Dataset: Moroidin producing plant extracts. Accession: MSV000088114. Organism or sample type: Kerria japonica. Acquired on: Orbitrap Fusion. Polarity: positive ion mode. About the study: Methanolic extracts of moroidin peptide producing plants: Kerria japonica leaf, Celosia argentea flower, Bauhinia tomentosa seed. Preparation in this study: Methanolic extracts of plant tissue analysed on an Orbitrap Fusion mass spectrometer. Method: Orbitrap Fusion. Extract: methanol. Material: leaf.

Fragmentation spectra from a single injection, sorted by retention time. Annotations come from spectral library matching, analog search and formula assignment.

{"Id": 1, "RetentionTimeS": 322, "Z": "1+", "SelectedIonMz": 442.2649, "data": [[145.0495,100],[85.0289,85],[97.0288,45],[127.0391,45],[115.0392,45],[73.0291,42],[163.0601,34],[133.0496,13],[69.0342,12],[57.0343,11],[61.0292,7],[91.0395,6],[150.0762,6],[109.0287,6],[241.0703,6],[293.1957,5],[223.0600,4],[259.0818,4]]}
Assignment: [M+NH4]+, C19H36O10, C1(O)C(O)C(COC2OCC(O)C(O)C2O)OC(OCCCCCCCC)C1O, 2-octoxy-6-[[(2S,3R,4S,5R)-3,4,5-trihydroxyoxan-2-yl]oxymethyl]oxane-3,4,5-triol [level 2] No standard was run, so an isomer is possible. Compound class: Lipids and lipid-like molecules > Fatty Acyls.
Assigned peaks: 241.0703 = C11H13O6+; 223.0600 = C11H11O5+; 163.0601 = C6H11O5+; 150.0762 = C5H12NO4+; 145.0495 = C6H9O4+; 133.0496 = C5H9O4+; 127.0391 = C6H7O3+; 115.0392 = C5H7O3+; 109.0287 = C6H5O2+; 97.0288 = C5H5O2+; 91.0395 = C3H7O3+; 85.0289 = C4H5O2+; 73.0291 = C3H5O2+; 69.0342 = C4H5O+; 61.0292 = C2H5O2+; 57.0343 = C3H5O+

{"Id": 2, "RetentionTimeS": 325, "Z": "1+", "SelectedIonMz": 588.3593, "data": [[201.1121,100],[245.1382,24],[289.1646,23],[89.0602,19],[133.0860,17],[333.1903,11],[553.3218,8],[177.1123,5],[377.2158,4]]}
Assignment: C26H54NO13+; most likely C26H50O13 as [M+NH4]+. No structure assigned. Likely class: Fatty Acyls.
Assigned peaks: 553.3218 = C26H49O12+; 289.1646 = C14H25O6+; 245.1382 = C12H21O5+; 201.1121 = C10H17O4+; 177.1123 = C8H17O4+; 133.0860 = C6H13O3+; 89.0602 = C4H9O2+
Possible structures for C26H50O13 [M+NH4]+ (probability): O=C(CCCCCCC(=O)OCCOCCOCCOCCOCCO)OCCOCCOCCOCCO (in silico) (19%); not listed (81%)

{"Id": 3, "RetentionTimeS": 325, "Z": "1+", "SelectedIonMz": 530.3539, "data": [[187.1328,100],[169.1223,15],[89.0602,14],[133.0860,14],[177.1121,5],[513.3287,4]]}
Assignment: C24H52NO11+; most likely C24H48O11 as [M+NH4]+. No structure assigned. Likely class: Fatty Acyls.
Assigned peaks: 187.1328 = C10H19O3+; 177.1121 = C8H17O4+; 169.1223 = C10H17O2+; 133.0860 = C6H13O3+; 89.0602 = C4H9O2+
Possible structures for C24H48O11 [M+NH4]+ (probability): O=C(CCCCCCCO)OCCOCCOCCOCCOCCOCCOCCOCCO (in silico) (20%); not listed (80%)

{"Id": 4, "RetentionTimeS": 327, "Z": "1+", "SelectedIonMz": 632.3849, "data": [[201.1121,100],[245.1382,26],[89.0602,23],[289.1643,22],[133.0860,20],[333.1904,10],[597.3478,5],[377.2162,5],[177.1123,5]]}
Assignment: C28H58NO14+; most likely C28H54O14 as [M+NH4]+. No structure assigned.
Assigned peaks: 597.3478 = C28H53O13+; 333.1904 = C16H29O7+; 289.1643 = C14H25O6+; 245.1382 = C12H21O5+; 201.1121 = C10H17O4+; 177.1123 = C8H17O4+; 133.0860 = C6H13O3+; 89.0602 = C4H9O2+
Possible structures for C28H54O14 [M+NH4]+ (probability): O=C(CCCCCCC(=O)OCCOCCOCCOCCOCCO)OCCOCCOCCOCCOCCO (in silico) (13%); O=C(O)CCCCCCC(=O)OCCOCCOCCOCCOCCOCCOCCOCCOCCOCCO (in silico) (6%); not listed (81%)

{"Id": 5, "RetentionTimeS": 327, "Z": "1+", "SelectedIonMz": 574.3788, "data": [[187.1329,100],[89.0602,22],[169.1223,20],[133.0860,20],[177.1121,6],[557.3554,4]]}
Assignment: C26H56NO12+; most likely C26H52O12 as [M+NH4]+. No structure assigned. Likely class: Fatty Acyls.
Assigned peaks: 187.1329 = C10H19O3+; 177.1121 = C8H17O4+; 169.1223 = C10H17O2+; 133.0860 = C6H13O3+; 89.0602 = C4H9O2+
Possible structures for C26H52O12 [M+NH4]+ (probability): O=C(CCCCCCCO)OCCOCCOCCOCCOCCOCCOCCOCCOCCO (in silico) (16%); CCCCCC(O)CC(=O)OCCOCCOCCOCCOCCOCCOCCOCCOCCO (in silico) (3%); not listed (81%)

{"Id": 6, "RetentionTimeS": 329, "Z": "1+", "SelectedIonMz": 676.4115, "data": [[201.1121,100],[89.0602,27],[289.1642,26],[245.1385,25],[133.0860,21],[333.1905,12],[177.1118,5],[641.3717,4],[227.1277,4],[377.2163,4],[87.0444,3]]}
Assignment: C30H62NO15+; most likely C30H58O15 as [M+NH4]+. No structure assigned.
Assigned peaks: 333.1905 = C16H29O7+; 289.1642 = C14H25O6+; 245.1385 = C12H21O5+; 227.1277 = C12H19O4+; 201.1121 = C10H17O4+; 177.1118 = C8H17O4+; 133.0860 = C6H13O3+; 89.0602 = C4H9O2+
Possible structures for C30H58O15 [M+NH4]+ (probability): O=C(O)CCCCCCC(=O)OCCOCCOCCOCCOCCOCCOCCOCCOCCOCCOCCO (in silico) (7%); O=C(CCCCCCC(=O)OCCOCCOCCOCCOCCOCCO)OCCOCCOCCOCCOCCO (in silico) (4%); not listed (89%)

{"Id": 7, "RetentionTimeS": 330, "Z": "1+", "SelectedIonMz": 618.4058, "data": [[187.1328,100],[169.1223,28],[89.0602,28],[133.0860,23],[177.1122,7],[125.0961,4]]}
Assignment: C28H60NO13+; most likely C28H56O13 as [M+NH4]+. No structure assigned. Likely class: Fatty Acyls.
Assigned peaks: 187.1328 = C10H19O3+; 177.1122 = C8H17O4+; 169.1223 = C10H17O2+; 133.0860 = C6H13O3+; 125.0961 = C8H13O+; 89.0602 = C4H9O2+
Possible structures for C28H56O13 [M+NH4]+ (probability): O=C(CCCCCCCO)OCCOCCOCCOCCOCCOCCOCCOCCOCCOCCO (in silico) (16%); CCCCCC(O)CC(=O)OCCOCCOCCOCCOCCOCCOCCOCCOCCOCCO (in silico) (4%); not listed (80%)

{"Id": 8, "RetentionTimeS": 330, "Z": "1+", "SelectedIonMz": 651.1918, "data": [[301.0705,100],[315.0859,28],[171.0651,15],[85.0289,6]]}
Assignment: The ion is C30H35O16+. Likely class: Flavonoids.
Assigned peaks: 315.0859 = C17H15O6+; 301.0705 = C16H13O6+; 171.0651 = C8H11O4+; 85.0289 = C4H5O2+

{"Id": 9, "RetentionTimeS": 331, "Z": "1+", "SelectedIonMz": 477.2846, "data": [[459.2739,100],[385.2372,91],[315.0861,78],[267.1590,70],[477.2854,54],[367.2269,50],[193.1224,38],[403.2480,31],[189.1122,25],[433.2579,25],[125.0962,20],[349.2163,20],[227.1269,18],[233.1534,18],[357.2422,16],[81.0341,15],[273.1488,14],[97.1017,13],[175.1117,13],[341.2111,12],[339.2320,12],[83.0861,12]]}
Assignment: The ion is C27H41O7+.
Assigned peaks: 477.2854 = C27H41O7+ precursor; 459.2739 = C27H39O6+; 433.2579 = C25H37O6+; 403.2480 = C24H35O5+; 385.2372 = C24H33O4+; 367.2269 = C24H31O3+; 357.2422 = C23H33O3+; 349.2163 = C24H29O2+; 341.2111 = C22H29O3+; 339.2320 = C23H31O2+; 273.1488 = C17H21O3+; 267.1590 = C15H23O4+; 233.1534 = C15H21O2+; 193.1224 = C12H17O2+; 189.1122 = C9H17O4+; 175.1117 = C12H15O+; 125.0962 = C8H13O+; 97.1017 = C7H13+; 83.0861 = C6H11+; 81.0341 = C5H5O+

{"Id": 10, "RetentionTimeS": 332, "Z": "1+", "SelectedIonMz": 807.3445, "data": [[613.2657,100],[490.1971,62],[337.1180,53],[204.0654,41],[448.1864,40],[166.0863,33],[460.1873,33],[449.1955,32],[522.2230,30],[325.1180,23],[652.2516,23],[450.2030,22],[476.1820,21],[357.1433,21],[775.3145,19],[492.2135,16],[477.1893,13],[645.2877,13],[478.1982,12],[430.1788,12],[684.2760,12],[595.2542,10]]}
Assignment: C41H51N4O13+; most likely C41H50N4O13 as [M+H]+. No structure assigned. Likely class: Tetrapyrroles and derivatives.
Assigned peaks: 684.2760 = C34H42N3O12+; 652.2516 = C33H38N3O11+; 522.2230 = C28H32N3O7+; 492.2135 = C27H30N3O6+; 490.1971 = C27H28N3O6+; 478.1982 = C26H28N3O6+; 477.1893 = C26H27N3O6+•; 476.1820 = C26H26N3O6+; 460.1873 = C26H26N3O5+; 450.2030 = C25H28N3O5+; 449.1955 = C27H29O6+; 448.1864 = C25H26N3O5+; 337.1180 = C19H17N2O4+; 325.1180 = C18H17N2O4+; 204.0654 = C11H10NO3+; 166.0863 = C9H12NO2+
Possible structures for C41H50N4O13 [M+H]+ (probability): C=CC1=C(C)C(Cc2[nH]c(C3c4[nH]c(Cc5[nH]c(C=O)c(C)c5CCOC5OC(CO)C(O)C(O)C5O)c(C)c4C(=O)C3C(=O)OC)c(CCC(=O)O)c2C)NC1=O (48%); not listed (52%)

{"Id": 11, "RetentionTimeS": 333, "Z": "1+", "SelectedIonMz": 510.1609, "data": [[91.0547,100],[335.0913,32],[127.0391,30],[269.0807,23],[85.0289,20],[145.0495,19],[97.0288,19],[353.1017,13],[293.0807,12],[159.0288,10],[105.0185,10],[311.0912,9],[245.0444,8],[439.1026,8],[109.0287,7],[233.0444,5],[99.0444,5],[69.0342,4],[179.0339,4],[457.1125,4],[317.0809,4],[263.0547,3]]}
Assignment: C23H28NO12+; most likely C23H24O12 as [M+NH4]+. No structure assigned. Likely class: Organooxygen compounds.
Assigned peaks: 439.1026 = C23H19O9+; 353.1017 = C20H17O6+; 335.0913 = C20H15O5+; 311.0912 = C18H15O5+; 269.0807 = C16H13O4+; 245.0444 = C13H9O5+; 233.0444 = C12H9O5+; 159.0288 = C6H7O5+; 145.0495 = C6H9O4+; 127.0391 = C6H7O3+; 109.0287 = C6H5O2+; 105.0185 = C3H5O4+; 99.0444 = C5H7O2+; 97.0288 = C5H5O2+; 91.0547 = C7H7+; 85.0289 = C4H5O2+

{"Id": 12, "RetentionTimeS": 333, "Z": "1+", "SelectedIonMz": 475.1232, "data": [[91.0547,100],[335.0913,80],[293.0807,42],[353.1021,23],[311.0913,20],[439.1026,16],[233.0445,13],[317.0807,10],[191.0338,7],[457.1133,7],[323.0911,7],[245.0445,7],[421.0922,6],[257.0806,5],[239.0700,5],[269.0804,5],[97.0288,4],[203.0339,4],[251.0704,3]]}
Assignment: Ion formula probably C23H23O11+.
Assigned peaks: 457.1133 = C23H21O10+; 439.1026 = C23H19O9+; 421.0922 = C23H17O8+; 353.1021 = C20H17O6+; 335.0913 = C20H15O5+; 323.0911 = C19H15O5+; 317.0807 = C20H13O4+; 311.0913 = C18H15O5+; 293.0807 = C18H13O4+; 269.0804 = C16H13O4+; 257.0806 = C15H13O4+; 245.0445 = C13H9O5+; 239.0700 = C15H11O3+; 233.0445 = C12H9O5+; 203.0339 = C11H7O4+; 191.0338 = C10H7O4+; 97.0288 = C5H5O2+; 91.0547 = C7H7+

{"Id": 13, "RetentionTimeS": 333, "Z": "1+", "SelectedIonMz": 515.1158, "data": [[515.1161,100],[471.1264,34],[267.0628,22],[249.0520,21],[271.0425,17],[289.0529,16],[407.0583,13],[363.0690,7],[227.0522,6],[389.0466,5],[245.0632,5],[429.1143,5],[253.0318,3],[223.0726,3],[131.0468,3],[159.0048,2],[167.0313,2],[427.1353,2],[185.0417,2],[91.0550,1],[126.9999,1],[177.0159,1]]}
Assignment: C23H24NaO12+; most likely C23H24O12 as [M+Na]+. No structure assigned.
Assigned peaks: 515.1161 = C23H24NaO12+ precursor; 471.1264 = C22H24NaO10+; 407.0583 = C16H16NaO11+; 363.0690 = C15H16NaO9+; 289.0529 = C9H14NaO9+; 271.0425 = C9H12NaO8+; 267.0628 = C14H12NaO4+; 253.0318 = C9H10NaO7+; 249.0520 = C14H10NaO3+; 245.0632 = C8H14NaO7+; 227.0522 = C8H12NaO6+; 223.0726 = C13H12NaO2+; 185.0417 = C6H10NaO5+; 167.0313 = C6H8NaO4+; 159.0048 = C7H4NaO3+; 131.0468 = C7H8NaO+; 126.9999 = C3H4NaO4+; 91.0550 = C7H7+
Possible structures for C23H24O12 [M+Na]+ (probability): O=C(O)CC(=O)OCC1OC(Oc2cccc(O)c2C(=O)OCc2ccccc2)C(O)C(O)C1O (in silico) (16%); not listed (84%)

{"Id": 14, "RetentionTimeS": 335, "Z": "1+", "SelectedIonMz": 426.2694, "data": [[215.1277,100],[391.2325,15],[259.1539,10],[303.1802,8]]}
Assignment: C19H40NO9+; most likely C19H36O9 as [M+NH4]+. No structure assigned.
Assigned peaks: 391.2325 = C19H35O8+; 215.1277 = C11H19O4+
Possible structures for C19H36O9 [M+NH4]+ (probability): O=C(O)CCCCCCCC(=O)OCCOCCOCCOCCOCCO (in silico) (19%); not listed (81%)

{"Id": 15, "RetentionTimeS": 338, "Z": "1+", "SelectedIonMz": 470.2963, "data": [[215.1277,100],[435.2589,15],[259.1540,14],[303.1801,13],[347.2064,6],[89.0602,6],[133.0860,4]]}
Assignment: C21H44NO10+; most likely C21H40O10 as [M+NH4]+. No structure assigned.
Assigned peaks: 435.2589 = C21H39O9+; 215.1277 = C11H19O4+; 133.0860 = C6H13O3+; 89.0602 = C4H9O2+
Possible structures for C21H40O10 [M+NH4]+ (probability): O=C(O)CCCCCCCC(=O)OCCOCCOCCOCCOCCOCCO (in silico) (21%); not listed (79%)

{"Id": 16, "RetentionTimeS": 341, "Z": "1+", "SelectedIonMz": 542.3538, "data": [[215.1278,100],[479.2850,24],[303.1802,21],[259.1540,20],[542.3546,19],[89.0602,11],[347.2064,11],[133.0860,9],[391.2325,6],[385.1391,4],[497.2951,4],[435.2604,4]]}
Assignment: C25H52NO11+; most likely C25H48O11 as [M+NH4]+. No structure assigned.
Assigned peaks: 542.3546 = C25H52NO11+ precursor; 497.2951 = C23H45O11+; 479.2850 = C23H43O10+; 259.1540 = C13H23O5+; 215.1278 = C11H19O4+; 133.0860 = C6H13O3+; 89.0602 = C4H9O2+

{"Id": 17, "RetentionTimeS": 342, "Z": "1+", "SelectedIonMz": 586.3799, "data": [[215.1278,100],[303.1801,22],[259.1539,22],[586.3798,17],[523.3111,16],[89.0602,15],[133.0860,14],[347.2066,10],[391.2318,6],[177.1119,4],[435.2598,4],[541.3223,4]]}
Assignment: C27H56NO12+; most likely C27H52O12 as [M+NH4]+. No structure assigned.
Assigned peaks: 586.3798 = C27H56NO12+ precursor; 523.3111 = C25H47O11+; 303.1801 = C15H27O6+; 259.1539 = C13H23O5+; 215.1278 = C11H19O4+; 177.1119 = C8H17O4+; 133.0860 = C6H13O3+; 89.0602 = C4H9O2+

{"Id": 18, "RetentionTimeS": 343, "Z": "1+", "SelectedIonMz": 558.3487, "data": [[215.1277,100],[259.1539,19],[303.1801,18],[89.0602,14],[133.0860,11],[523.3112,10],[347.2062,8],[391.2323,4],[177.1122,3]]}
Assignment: C25H52NO12+; most likely C25H48O12 as [M+NH4]+. No structure assigned.
Assigned peaks: 523.3112 = C25H47O11+; 303.1801 = C15H27O6+; 259.1539 = C13H23O5+; 215.1277 = C11H19O4+; 133.0860 = C6H13O3+; 89.0602 = C4H9O2+
Possible structures for C25H48O12 [M+NH4]+ (probability): O=C(O)CCCCCCCC(=O)OCCOCCOCCOCCOCCOCCOCCOCCO (in silico) (13%); O=C(CCCCCCCC(=O)OCCOCCOCCOCCO)OCCOCCOCCOCCO (in silico) (9%); not listed (78%)

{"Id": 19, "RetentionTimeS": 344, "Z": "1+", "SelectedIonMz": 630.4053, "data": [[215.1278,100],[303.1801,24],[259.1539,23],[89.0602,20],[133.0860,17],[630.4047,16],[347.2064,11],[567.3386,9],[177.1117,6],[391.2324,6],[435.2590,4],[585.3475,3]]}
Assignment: C29H60NO13+; most likely C29H56O13 as [M+NH4]+. No structure assigned.
Assigned peaks: 630.4047 = C29H60NO13+ precursor; 567.3386 = C27H51O12+; 303.1801 = C15H27O6+; 259.1539 = C13H23O5+; 215.1278 = C11H19O4+; 177.1117 = C8H17O4+; 133.0860 = C6H13O3+; 89.0602 = C4H9O2+

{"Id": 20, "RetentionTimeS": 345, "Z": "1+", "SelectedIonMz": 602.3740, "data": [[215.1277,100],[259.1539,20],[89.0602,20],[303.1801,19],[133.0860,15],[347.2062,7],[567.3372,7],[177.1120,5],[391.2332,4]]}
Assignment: C27H56NO13+; most likely C27H52O13 as [M+NH4]+. No structure assigned.
Assigned peaks: 567.3372 = C27H51O12+; 303.1801 = C15H27O6+; 259.1539 = C13H23O5+; 215.1277 = C11H19O4+; 177.1120 = C8H17O4+; 133.0860 = C6H13O3+; 89.0602 = C4H9O2+
Possible structures for C27H52O13 [M+NH4]+ (probability): O=C(O)CCCCCCCC(=O)OCCOCCOCCOCCOCCOCCOCCOCCOCCO (in silico) (15%); O=C(CCCCCCCC(=O)OCCOCCOCCOCCOCCO)OCCOCCOCCOCCO (in silico) (7%); not listed (78%)

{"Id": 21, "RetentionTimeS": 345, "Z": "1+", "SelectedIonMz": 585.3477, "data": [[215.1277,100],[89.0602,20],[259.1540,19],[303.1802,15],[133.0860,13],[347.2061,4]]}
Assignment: C27H53O13+; most likely C27H52O13 as [M+H]+. No structure assigned.
Assigned peaks: 347.2061 = C17H31O7+; 303.1802 = C15H27O6+; 259.1540 = C13H23O5+; 215.1277 = C11H19O4+; 133.0860 = C6H13O3+; 89.0602 = C4H9O2+
Possible structures for C27H52O13 [M+H]+ (probability): O=C(O)CCCCCCCC(=O)OCCOCCOCCOCCOCCOCCOCCOCCOCCO (in silico) (9%); O=C(CCCCCCCC(=O)OCCOCCOCCOCCOCCO)OCCOCCOCCOCCO (in silico) (8%); not listed (83%)

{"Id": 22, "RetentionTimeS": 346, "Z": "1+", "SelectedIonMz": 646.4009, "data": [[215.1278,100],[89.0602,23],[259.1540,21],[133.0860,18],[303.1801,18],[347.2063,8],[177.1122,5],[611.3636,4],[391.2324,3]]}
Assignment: C29H60NO14+; most likely C29H56O14 as [M+NH4]+. No structure assigned.
Assigned peaks: 347.2063 = C17H31O7+; 303.1801 = C15H27O6+; 259.1540 = C13H23O5+; 215.1278 = C11H19O4+; 177.1122 = C8H17O4+; 133.0860 = C6H13O3+; 89.0602 = C4H9O2+
Possible structures for C29H56O14 [M+NH4]+ (probability): O=C(O)CCCCCCCC(=O)OCCOCCOCCOCCOCCOCCOCCOCCOCCOCCO (in silico) (16%); not listed (84%)

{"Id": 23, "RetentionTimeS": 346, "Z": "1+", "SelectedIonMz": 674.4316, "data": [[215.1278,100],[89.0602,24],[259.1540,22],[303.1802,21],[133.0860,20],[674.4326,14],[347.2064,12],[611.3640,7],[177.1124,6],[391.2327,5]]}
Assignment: C31H64NO14+; most likely C31H60O14 as [M+NH4]+. No structure assigned.
Assigned peaks: 674.4326 = C31H64NO14+ precursor; 611.3640 = C29H55O13+; 347.2064 = C17H31O7+; 303.1802 = C15H27O6+; 259.1540 = C13H23O5+; 215.1278 = C11H19O4+; 177.1124 = C8H17O4+; 133.0860 = C6H13O3+; 89.0602 = C4H9O2+

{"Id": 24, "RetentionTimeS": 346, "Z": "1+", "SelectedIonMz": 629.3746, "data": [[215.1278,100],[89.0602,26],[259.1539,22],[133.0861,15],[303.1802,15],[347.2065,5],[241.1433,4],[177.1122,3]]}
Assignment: C29H57O14+; most likely C29H56O14 as [M+H]+. No structure assigned.
Assigned peaks: 347.2065 = C17H31O7+; 303.1802 = C15H27O6+; 259.1539 = C13H23O5+; 215.1278 = C11H19O4+; 133.0861 = C6H13O3+; 89.0602 = C4H9O2+
Possible structures for C29H56O14 [M+H]+ (probability): O=C(O)CCCCCCCC(=O)OCCOCCOCCOCCOCCOCCOCCOCCOCCOCCO (in silico) (14%); O=C(CCCCCCCC(=O)OCCOCCOCCOCCOCCO)OCCOCCOCCOCCOCCO (in silico) (3%); O=C(CCCCCCCC(=O)OCCOCCOCCOCCOCCOCCO)OCCOCCOCCOCCO (in silico) (3%); not listed (80%)

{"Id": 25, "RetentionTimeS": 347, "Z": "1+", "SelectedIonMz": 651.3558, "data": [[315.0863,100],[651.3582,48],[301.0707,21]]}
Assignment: C29H56NaO14+; most likely C29H56O14 as [M+Na]+. No structure assigned. Another ion of the same compound would help confirm this.
Assigned peaks: 651.3582 = C29H56NaO14+ precursor; 315.0863 = C17H15O6+; 301.0707 = C16H13O6+
